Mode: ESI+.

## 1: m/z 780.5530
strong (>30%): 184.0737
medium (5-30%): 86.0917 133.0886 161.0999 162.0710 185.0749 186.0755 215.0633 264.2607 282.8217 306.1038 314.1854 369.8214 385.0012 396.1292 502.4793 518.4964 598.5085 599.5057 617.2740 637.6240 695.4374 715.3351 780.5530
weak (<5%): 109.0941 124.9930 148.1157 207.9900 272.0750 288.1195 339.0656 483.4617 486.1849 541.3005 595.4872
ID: phosphatidylcholine; PC 36:5; C44H78NO8P; [M+H]+. Only the total of carbons and double bonds is known. RT 10.7 min.
Fragment ions: 780.5530 precursor; 599.5057 C39H67O4+; 518.4964 C34H64NO2+; 288.1195 C9H23NO7P+; 184.0737 C5H15NO4P+

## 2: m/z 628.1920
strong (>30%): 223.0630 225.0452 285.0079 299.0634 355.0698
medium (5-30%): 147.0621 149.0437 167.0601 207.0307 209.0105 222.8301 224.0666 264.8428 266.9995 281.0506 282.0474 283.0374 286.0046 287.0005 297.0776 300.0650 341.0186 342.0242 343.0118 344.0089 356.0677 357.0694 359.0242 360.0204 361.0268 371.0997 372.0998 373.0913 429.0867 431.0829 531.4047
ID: Precursor ion composition C27H34NO16+; no structure assigned. RT 12.0 min.
Fragment ions: 431.0829 C17H19O13+; 429.0867 C14H21O15+; 373.0913 C19H17O8+; 361.0268 C9H13O15+; 360.0204 C12H10NO12+; 359.0242 C13H11O12+; 356.0677 C7H18NO15+; 344.0089 C8H10NO14+; 341.0186 C6H13O16+; 297.0776 C17H13O5+; 286.0046 C6H8NO12+; 285.0079 C7H9O12+; 282.0474 C8H12NO10+; 281.0506 C9H13O10+; 266.9995 C7H7O11+; 207.0307 C10H7O5+; 149.0437 C5H9O5+

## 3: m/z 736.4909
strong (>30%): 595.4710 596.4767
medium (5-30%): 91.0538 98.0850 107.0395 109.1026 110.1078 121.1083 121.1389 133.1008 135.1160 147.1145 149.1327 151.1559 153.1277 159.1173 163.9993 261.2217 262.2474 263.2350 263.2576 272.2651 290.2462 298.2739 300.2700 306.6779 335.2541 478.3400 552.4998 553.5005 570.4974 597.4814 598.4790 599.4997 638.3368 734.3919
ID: PE 36:6, C41H70NO8P, [M+H]+; phosphatidylethanolamine by its class-specific fragments. RT 12.2 min.
Fragment ions: 596.4767 C35H67NO4P+; 595.4710 C39H63O4+; 553.5005 C38H65O2+; 552.4998 C34H66NO4+; 300.2700 C21H34N+; 298.2739 C18H36NO2+; 290.2462 C19H32NO+; 263.2350 C18H31O+; 261.2217 C18H29O+; 159.1173 C12H15+; 153.1277 C10H17O+; 149.1327 C11H17+; 135.1160 C10H15+; 133.1008 C10H13+; 109.1026 C8H13+; 91.0538 C7H7+

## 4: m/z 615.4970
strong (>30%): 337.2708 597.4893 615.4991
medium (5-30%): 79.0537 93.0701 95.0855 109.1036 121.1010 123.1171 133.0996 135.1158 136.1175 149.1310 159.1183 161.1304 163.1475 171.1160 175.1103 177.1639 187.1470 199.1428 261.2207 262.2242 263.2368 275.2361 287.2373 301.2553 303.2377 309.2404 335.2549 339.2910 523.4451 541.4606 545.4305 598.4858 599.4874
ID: Ion formula probably C39H67O5+. RT 12.5 min.
Fragment ions: 615.4991 precursor; 597.4893 C39H65O4+; 545.4305 C38H57O2+; 541.4606 C36H61O3+; 339.2910 C21H39O3+; 337.2708 C21H37O3+; 335.2549 C21H35O3+; 309.2404 C19H33O3+; 301.2553 C21H33O+; 287.2373 C20H31O+; 275.2361 C19H31O+; 263.2368 C18H31O+; 261.2207 C18H29O+; 187.1470 C14H19+; 177.1639 C13H21+; 175.1103 C12H15O+; 171.1160 C13H15+; 163.1475 C12H19+; 159.1183 C12H15+; 149.1310 C11H17+; 135.1158 C10H15+; 133.0996 C10H13+; 123.1171 C9H15+; 121.1010 C9H13+; 95.0855 C7H11+; 93.0701 C7H9+; 79.0537 C6H7+

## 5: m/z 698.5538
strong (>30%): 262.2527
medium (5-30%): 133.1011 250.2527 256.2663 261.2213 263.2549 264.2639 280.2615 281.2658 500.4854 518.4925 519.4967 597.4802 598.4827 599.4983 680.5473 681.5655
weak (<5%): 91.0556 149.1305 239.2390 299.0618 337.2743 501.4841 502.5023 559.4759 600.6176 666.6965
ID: C40H76NO8+; most likely C40H75NO8 as [M+H]+. No structure assigned. RT 12.8 min.
Fragment ions: 680.5473 C40H74NO7+; 599.4983 C39H67O4+; 598.4827 C38H64NO4+; 519.4967 C38H63+; 518.4925 C34H64NO2+; 502.5023 C34H64NO+; 501.4841 C31H65O4+; 500.4854 C34H62NO+; 337.2743 C21H37O3+; 280.2615 C18H34NO+; 262.2527 C18H32N+; 261.2213 C18H29O+; 256.2663 C16H34NO+; 250.2527 C17H32N+; 239.2390 C16H31O+; 133.1011 C10H13+; 91.0556 C7H7+

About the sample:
Species: Solanum tuberosum
Instrument: maXis Impact
Sample: strain: Mountain Rose; flesh color: Red; treatment: Baked; material: potato tuber; method: C18 reversed-phase, positive polarity, maXis Impact
Study: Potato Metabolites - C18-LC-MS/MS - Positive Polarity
